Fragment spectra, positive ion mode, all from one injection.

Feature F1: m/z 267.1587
strong (>30%): 81.070 [C6H9+] 99.044 [C5H7O2+] 107.085 [C8H11+] 119.085 [C9H11+] 121.101 [C9H13+] 123.080 [C8H11O+] 125.060 [C7H9O2+] 149.096 [C10H13O+] 161.096 [C11H13O+] 189.127 [C13H17O+] 191.107 [C12H15O2+] 207.138 [C13H19O2+] 209.117 [C12H17O3+] 231.137 [C15H19O2+] 249.148 [C15H21O3+] 267.158 [C15H23O4+ precursor]
medium (5-30%): 85.065 [C5H9O+] 93.070 [C7H9+] 95.085 [C7H11+] 97.065 [C6H9O+] 105.070 [C8H9+] 109.065 [C7H9O+] 111.080 [C7H11O+] 137.096 [C9H13O+] 145.101 [C11H13+] 151.075 [C9H11O2+] 179.107 [C11H15O2+] 181.086 [C10H13O3+]
Annotation: Ion formula C15H23O4+; adduct and structure open. Eluted at 224 s.

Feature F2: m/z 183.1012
strong (>30%): 81.070 [C6H9+] 91.054 [C7H7+] 93.070 [C7H9+] 95.049 [C6H7O+] 95.085 [C7H11+] 97.065 [C6H9O+] 99.044 [C5H7O2+] 109.065 [C7H9O+] 109.101 [C8H13+] 119.049 [C8H7O+] 119.085 [C9H11+] 123.044 [C7H7O2+] 123.080 [C8H11O+] 125.059 [C7H9O2+] 137.060 [C8H9O2+] 137.096 [C9H13O+] 155.070 [C8H11O3+] 165.091 [C10H13O2+] 183.101 [C10H15O3+ precursor]
medium (5-30%): 79.054 [C6H7+] 85.065 [C5H9O+] 105.070 [C8H9+] 111.044 [C6H7O2+] 127.075 [C7H11O2+] 140.047 [C7H8O3+•] 141.091 [C8H13O2+] 147.080 [C10H11O+] 155.106 [C9H15O2+]
Annotation: Ion formula C10H15O3+; adduct and structure open. Eluted at 224 s.

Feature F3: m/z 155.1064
strong (>30%): 85.028 [C4H5O2+] 95.085 [C7H11+] 109.101 [C8H13+]
medium (5-30%): 81.034 [C5H5O+] 81.070 [C6H9+] 91.054 [C7H7+] 93.070 [C7H9+] 95.049 [C6H7O+] 97.065 [C6H9O+] 99.044 [C5H7O2+] 99.080 [C6H11O+] 109.065 [C7H9O+] 113.059 [C6H9O2+] 113.964 119.085 [C9H11+] 127.112 [C8H15O+] 137.096 [C9H13O+] 155.106 [C9H15O2+ precursor]
weak (<5%): 79.054 [C6H7+] 85.065 101.060 111.080 123.044 131.974 140.047
Annotation: Ion formula C9H15O2+; adduct and structure open. Eluted at 226 s.

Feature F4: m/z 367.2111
strong (>30%): 81.070 [C6H9+] 99.044 [C5H7O2+] 99.080 [C6H11O+] 109.065 [C7H9O+] 117.091 [C6H13O2+] 165.091 [C10H13O2+] 367.209 [C20H31O6+ precursor]
medium (5-30%): 85.065 [C5H9O+] 93.070 [C7H9+] 95.049 [C6H7O+] 95.085 [C7H11+] 97.065 [C6H9O+] 101.060 [C5H9O2+] 107.085 [C8H11+] 119.085 [C9H11+] 123.080 [C8H11O+] 125.060 [C7H9O2+] 125.096 127.075 [C7H11O2+] 133.101 [C10H13+] 135.080 137.096 [C9H13O+] 143.106 [C8H15O2+] 147.080 [C10H11O+] 149.096 [C10H13O+] 175.133 [C9H19O3+] 183.101 [C10H15O3+] 349.200 [C20H29O5+]
Annotation: Ion formula C20H31O6+; adduct and structure open. Eluted at 221 s.

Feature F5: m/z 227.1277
strong (>30%): 109.101 [C8H13+] 125.096 140.047 [C7H8O3+•] 155.070 [C8H11O3+] 227.127 [C12H19O4+ precursor]
medium (5-30%): 79.054 [C6H7+] 81.070 [C6H9+] 83.086 [C6H11+] 93.070 [C7H9+] 95.049 [C6H7O+] 95.085 [C7H11+] 97.065 [C6H9O+] 97.101 [C7H13+] 107.085 [C8H11+] 121.101 [C9H13+] 123.044 [C7H7O2+] 123.080 [C8H11O+] 135.080 135.117 [C10H15+] 151.112 [C10H15O+] 153.091 [C9H13O2+] 163.112 [C11H15O+] 167.070 [C9H11O3+] 181.049 189.112 [C9H17O4+] 191.143 209.116 209.153
Annotation: Ion formula C12H19O4+; adduct and structure open. Eluted at 224 s.

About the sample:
Species named by the depositors: Homo sapiens
Acquired on: Q Exactive
Sample: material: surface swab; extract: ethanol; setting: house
Title: Homechem LCMS data
